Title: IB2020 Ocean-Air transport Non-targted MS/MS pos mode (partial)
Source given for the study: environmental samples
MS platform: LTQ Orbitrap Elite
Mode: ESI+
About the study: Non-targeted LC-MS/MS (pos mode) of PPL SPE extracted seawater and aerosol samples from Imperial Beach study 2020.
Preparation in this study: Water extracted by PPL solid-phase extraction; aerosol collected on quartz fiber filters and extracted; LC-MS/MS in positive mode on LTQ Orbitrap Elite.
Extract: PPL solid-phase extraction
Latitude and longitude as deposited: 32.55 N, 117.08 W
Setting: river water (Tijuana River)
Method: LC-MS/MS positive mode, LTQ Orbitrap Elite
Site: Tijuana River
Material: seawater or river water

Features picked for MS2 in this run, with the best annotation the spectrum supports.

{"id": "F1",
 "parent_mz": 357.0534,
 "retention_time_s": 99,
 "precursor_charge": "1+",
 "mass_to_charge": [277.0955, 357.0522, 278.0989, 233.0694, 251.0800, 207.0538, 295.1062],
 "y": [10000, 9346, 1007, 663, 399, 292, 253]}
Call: No annotation.

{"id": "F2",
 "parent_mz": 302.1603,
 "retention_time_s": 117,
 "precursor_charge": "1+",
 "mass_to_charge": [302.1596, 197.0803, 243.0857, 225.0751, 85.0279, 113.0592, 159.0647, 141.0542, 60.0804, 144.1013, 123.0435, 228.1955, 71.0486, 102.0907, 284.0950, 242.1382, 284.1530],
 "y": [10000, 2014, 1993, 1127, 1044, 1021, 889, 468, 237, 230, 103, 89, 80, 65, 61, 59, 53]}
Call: Level 3: CAR 7:2;O2 | C14H23NO6 | [M+H]+. Only the carbons, unsaturation and extra oxygens of the chain are known.

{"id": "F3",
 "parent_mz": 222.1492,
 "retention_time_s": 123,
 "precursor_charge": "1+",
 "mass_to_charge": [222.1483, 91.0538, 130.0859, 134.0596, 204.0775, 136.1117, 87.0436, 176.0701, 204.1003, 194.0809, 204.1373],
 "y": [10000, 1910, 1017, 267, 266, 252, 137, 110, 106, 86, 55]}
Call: Composition C13H20NO2+; not identified further.

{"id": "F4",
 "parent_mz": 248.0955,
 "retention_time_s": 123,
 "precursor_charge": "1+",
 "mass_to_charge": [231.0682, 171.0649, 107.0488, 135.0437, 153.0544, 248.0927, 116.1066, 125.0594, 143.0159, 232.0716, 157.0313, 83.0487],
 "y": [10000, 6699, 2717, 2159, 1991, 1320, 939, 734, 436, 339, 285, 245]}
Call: Ion formula probably C10H18NO4S+.

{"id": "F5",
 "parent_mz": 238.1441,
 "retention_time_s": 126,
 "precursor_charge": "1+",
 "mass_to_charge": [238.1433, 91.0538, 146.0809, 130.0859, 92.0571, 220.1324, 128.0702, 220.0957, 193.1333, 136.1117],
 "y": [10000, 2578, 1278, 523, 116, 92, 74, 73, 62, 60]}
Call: Composition C13H20NO3+; not identified further.

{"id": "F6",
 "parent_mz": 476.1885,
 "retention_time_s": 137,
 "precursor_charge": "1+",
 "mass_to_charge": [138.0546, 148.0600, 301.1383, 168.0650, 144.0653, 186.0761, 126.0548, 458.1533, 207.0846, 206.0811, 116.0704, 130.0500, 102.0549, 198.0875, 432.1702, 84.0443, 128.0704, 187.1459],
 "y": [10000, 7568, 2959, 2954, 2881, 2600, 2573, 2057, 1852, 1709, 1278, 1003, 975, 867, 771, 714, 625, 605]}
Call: Fragments: 301.1383 C13H21N2O6+, 168.0650 C8H10NO3+, 148.0600 C5H10NO4+, 138.0546 C7H8NO2+. Formula C19H29N3O11, ion [M+H]+. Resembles (anNAM)-Ae (CC(=O)NC1C2OCC(O2)C(O)C1OC(C)C(=O)NC(C)C(=O)NC(CCC(=O)O)C(=O)O) but not peak for peak; possibly an isomer. (Organic acids and derivatives > Carboxylic acids and derivatives)

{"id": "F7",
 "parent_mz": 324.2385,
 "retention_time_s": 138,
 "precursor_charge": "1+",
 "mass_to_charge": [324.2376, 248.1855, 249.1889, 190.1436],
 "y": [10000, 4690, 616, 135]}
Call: C15H34NO6+; most likely C15H33NO6 as [M+H]+. No structure assigned. Likely class: Organonitrogen compounds.
Chance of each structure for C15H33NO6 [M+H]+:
- CC(O)COCCN(CCOCC(C)O)CCOCC(C)O: 0.28
- Tris(2-(2-methoxyethoxy)ethyl)amine, COCCOCCN(CCOCCOC)CCOCCOC: 0.19
- OCCCOCCN(CCOCCCO)CCOCCCO: 0.11
- CC(CO)OCCN(CCOC(C)CO)CCOC(C)CO: 0.09
- none of these: 0.33

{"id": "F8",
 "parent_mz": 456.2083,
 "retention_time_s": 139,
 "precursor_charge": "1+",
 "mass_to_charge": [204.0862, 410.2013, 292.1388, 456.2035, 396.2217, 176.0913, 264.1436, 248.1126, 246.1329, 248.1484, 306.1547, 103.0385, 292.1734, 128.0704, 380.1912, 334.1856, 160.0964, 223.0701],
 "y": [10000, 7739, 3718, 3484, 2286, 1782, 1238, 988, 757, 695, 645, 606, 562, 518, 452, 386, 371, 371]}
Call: Ion formula probably C18H34NO12+.

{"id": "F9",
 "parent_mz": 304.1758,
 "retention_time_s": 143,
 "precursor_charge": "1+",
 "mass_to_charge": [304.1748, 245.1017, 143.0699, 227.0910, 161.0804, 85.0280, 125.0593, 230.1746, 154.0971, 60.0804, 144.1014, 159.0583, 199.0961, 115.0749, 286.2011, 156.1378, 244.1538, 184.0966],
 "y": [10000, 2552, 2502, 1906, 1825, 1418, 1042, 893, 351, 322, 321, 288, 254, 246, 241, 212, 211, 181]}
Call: Fragments: 245.1017 C11H17O6+, 227.0910 C11H15O5+, 161.0804 C7H13O4+, 143.0699 C7H11O3+. acylcarnitine; CAR 7:1;O2; C14H25NO6; [M+H]+.

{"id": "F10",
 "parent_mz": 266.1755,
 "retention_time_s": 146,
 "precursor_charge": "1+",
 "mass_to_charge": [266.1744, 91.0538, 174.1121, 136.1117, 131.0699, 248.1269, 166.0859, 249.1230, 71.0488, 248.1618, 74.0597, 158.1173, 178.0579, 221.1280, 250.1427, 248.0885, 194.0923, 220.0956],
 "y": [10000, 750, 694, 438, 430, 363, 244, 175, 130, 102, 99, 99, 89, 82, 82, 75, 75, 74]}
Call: Fragment formulas: 174.1121 C8H16NO3+, 136.1117 C9H14N+, 131.0699 C6H11O3+, 91.0538 C7H7+. Composition C15H24NO3+; not identified further.

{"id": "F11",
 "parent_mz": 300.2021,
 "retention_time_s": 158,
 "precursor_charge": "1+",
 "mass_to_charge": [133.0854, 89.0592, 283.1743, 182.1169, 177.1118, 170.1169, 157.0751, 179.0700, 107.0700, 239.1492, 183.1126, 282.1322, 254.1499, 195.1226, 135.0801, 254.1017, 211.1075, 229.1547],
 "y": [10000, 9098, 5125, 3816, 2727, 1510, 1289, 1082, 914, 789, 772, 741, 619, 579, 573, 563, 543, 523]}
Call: Fragments: 283.1743 C12H27O7+, 182.1169 C10H16NO2+, 133.0854 C6H13O3+, 89.0592 C4H9O2+. Composition C12H30NO7+; not identified further. Likely class: Organooxygen compounds.

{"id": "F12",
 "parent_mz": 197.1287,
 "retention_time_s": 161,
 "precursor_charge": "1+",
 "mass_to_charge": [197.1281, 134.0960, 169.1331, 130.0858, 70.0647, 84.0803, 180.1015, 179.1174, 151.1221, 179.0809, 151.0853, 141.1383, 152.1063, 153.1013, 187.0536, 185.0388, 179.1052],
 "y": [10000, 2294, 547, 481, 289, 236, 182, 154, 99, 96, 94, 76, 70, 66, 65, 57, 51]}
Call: Composition C10H17N2O2+; not identified further.

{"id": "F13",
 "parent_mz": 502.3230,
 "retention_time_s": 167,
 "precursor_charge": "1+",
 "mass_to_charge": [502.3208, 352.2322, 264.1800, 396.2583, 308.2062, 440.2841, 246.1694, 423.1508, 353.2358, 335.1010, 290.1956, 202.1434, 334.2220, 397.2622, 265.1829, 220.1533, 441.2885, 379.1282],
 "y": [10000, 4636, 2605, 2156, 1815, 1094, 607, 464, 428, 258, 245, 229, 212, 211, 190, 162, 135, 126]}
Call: Peaks explained: 396.2583 C18H38NO8+, 352.2322 C16H34NO7+, 264.1800 C12H26NO5+. C22H48NO11+; most likely C22H47NO11 as [M+H]+. No structure assigned. Likely class: Benzene and substituted derivatives.
Chance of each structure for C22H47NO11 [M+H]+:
- OCCOCCOCCOCCN(CCOCCOCCO)CCOCCOCCOCCO (in silico): 0.16
- OCCOCCOCCOCCOCCNCCOCCOCCOCCOCCOCCO: 0.04
- none of these: 0.80

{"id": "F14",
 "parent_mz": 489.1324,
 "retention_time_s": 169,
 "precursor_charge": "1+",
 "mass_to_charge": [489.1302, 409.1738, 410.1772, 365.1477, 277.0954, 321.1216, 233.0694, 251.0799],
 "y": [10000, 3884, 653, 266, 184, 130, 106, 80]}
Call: Unassigned.

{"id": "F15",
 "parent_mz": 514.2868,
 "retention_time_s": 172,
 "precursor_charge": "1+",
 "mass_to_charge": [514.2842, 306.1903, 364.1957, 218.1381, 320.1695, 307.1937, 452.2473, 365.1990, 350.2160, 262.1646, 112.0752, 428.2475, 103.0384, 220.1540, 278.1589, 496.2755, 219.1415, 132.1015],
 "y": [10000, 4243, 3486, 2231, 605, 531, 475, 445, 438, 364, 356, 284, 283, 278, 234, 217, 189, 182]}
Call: Precursor ion composition C22H44NO12+; no structure assigned.

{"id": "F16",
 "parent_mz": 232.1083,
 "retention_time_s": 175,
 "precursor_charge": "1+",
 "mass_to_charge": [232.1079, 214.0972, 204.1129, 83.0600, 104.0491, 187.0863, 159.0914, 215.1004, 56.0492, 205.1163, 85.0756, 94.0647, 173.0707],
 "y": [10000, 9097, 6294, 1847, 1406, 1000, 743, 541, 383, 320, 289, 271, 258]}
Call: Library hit: 4-Formylaminoantipyrine; C12H13N3O2; [M+H]+; Cc1c(NC=O)c(=O)n(-c2ccccc2)n1C. Belongs to Organoheterocyclic compounds / Azoles.

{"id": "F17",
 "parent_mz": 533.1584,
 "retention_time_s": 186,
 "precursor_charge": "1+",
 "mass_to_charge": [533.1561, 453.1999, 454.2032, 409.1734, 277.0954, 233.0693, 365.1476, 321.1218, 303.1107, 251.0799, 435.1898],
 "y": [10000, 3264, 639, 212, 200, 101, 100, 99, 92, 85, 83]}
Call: Unknown.

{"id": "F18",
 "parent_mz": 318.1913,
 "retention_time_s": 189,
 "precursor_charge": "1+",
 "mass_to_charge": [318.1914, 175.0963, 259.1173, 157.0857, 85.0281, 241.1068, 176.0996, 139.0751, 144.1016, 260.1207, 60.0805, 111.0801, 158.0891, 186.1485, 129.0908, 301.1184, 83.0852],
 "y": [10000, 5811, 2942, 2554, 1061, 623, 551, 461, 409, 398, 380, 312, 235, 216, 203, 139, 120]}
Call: Composition C15H28NO6+; not identified further. Likely class: Fatty Acyls.

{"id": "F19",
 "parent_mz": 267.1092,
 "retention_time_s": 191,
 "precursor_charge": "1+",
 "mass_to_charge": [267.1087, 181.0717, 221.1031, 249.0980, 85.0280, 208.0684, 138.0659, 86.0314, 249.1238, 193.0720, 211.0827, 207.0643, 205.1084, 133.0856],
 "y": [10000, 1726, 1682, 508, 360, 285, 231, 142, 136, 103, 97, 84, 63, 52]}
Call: [M+H]+ of C11H14N4O4. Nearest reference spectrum 1-(3-carboxypropyl)-3,7-dimethylxanthine, C(CC(=O)O)Cn1c(=O)c2c(ncn2C)n(C)c1=O; the fit is partial, so an isomer is as likely. Class: Imidazopyrimidines.

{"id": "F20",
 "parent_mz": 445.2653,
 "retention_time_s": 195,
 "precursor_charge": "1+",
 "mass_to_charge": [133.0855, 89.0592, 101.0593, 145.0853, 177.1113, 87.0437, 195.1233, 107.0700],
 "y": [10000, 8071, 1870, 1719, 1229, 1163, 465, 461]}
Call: C19H41O11+; most likely C19H40O11 as [M+H]+. No structure assigned. Likely class: Glycerolipids.

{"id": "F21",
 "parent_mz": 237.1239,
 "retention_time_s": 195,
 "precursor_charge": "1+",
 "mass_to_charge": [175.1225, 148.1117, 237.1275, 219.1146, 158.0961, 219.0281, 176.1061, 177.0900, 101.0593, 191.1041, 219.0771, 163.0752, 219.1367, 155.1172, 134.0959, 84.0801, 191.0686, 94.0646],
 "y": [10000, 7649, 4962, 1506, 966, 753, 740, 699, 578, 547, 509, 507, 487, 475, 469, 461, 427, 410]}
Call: Peaks explained: 175.1225 C11H15N2+, 148.1117 C10H14N+. Composition C12H17N2O3+; not identified further.

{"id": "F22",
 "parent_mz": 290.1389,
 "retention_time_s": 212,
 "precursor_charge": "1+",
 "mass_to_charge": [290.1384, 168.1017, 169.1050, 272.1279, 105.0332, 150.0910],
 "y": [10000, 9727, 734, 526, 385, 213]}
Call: Neutral losses: H2O (water) to 272.1279, C7H6O2 (benzoic acid) to 168.1017. Marker ions: 105.0332 benzoyl. Level 2: Benzoylecgonine | C16H19NO4 | [M+H]+ | CN1C2CCC1C(C(=O)O)C(OC(=O)c1ccccc1)C2. Belongs to Benzenoids > Benzene and substituted derivatives.

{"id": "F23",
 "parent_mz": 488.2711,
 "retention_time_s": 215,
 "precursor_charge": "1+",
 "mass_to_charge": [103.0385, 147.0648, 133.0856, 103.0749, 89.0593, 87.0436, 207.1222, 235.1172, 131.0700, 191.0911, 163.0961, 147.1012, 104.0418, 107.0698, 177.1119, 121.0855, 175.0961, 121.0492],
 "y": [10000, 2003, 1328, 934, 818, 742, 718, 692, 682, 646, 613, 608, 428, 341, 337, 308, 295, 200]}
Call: C20H42NO12+; most likely C20H38O12 as [M+NH4]+. No structure assigned. Likely class: Carboxylic acids and derivatives.
Chance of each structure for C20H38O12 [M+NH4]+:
- CCOC(=O)COCCOCCOCCOCCOCCOCCOCCOCC(=O)O (in silico): 0.15
- COC(=O)CCOCCOCCOCCOCCOCCOCCOCCOCC(=O)O: 0.13
- COC(=O)COCCOCCOCCOCCOCCOCCOCCOCC(=O)OC: 0.04
- CC(=O)OCCOCCOCCOCCOCCOCCOCCOCCOCC(=O)O: 0.03
- none of these: 0.65

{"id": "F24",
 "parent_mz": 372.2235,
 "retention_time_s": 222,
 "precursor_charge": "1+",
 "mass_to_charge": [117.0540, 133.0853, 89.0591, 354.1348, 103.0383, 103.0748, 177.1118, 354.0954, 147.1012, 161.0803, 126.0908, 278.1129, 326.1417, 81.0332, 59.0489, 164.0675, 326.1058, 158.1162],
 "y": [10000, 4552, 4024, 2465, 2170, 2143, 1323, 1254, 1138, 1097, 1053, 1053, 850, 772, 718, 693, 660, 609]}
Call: C15H34NO9+; most likely C15H30O9 as [M+NH4]+. No structure assigned. Likely class: Carboxylic acids and derivatives.
Chance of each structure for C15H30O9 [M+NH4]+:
- COC(=O)COCCOCCOCCOCCOCCOCCO: 0.53
- O=C(O)CCOCCOCCOCCOCCOCCOCCO: 0.13
- none of these: 0.34

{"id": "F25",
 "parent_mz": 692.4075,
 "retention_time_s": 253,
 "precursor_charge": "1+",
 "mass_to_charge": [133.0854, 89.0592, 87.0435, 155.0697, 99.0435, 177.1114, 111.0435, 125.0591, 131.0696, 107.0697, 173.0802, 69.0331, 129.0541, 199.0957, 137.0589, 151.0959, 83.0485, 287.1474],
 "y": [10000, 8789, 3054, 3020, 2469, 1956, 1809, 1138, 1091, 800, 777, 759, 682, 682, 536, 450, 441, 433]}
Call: Fragment formulas: 133.0854 C6H13O3+, 89.0592 C4H9O2+, 87.0435 C4H7O2+. C30H62NO16+; most likely C30H58O16 as [M+NH4]+. No structure assigned.

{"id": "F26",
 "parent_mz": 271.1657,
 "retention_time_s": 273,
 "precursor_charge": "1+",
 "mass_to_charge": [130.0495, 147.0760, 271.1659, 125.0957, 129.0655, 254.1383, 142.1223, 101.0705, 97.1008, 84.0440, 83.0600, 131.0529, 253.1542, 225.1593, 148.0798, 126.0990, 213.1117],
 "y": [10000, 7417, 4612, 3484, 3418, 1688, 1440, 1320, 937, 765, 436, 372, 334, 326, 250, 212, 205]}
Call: Lipid FA 8:1 amide of glutamine (C13H22N2O4, [M+H]+), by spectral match.

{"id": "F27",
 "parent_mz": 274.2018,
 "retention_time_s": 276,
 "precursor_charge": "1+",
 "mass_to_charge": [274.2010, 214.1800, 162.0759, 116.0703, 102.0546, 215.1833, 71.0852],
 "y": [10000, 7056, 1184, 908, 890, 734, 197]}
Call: C14H28NO4+; most likely C14H27NO4 as [M+H]+. No structure assigned. Likely class: Carboxylic acids and derivatives.
Chance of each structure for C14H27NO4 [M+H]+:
- 3-[2-carboxyethyl(octyl)amino]propanoic acid, CCCCCCCCN(CCC(=O)O)CCC(=O)O: 0.36
- 3-[2-carboxyethyl(2-ethylhexyl)amino]propanoic acid, CCCCC(CC)CN(CCC(=O)O)CCC(=O)O: 0.18
- none of these: 0.46

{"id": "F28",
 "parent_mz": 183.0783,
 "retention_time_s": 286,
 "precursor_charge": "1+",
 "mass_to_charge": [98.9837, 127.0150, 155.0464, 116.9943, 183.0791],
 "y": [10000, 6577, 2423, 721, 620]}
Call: Fragments: 155.0464 C4H12O4P+, 127.0150 C2H8O4P+, 98.9837 H4O4P+. C6H15O4P, seen as [M+H]+; assigned to Triethyl phosphate, CCOP(=O)(OCC)OCC. Likely class: Organic phosphoric acids and derivatives.
Chance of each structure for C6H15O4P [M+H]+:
- Triethyl phosphate, CCOP(=O)(OCC)OCC: 0.98
- none of these: 0.02

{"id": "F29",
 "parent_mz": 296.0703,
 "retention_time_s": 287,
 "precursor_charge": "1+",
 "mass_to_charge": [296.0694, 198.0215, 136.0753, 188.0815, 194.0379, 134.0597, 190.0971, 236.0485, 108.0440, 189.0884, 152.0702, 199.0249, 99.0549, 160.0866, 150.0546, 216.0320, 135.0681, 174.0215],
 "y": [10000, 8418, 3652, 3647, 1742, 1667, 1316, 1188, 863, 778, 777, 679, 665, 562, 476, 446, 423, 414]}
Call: Acetyl-sulfamethoxazole, C12H13N3O4S, [M+H]+, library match (level 2). SMILES CC(=O)Nc1ccc(S(=O)(=O)Nc2cc(C)on2)cc1
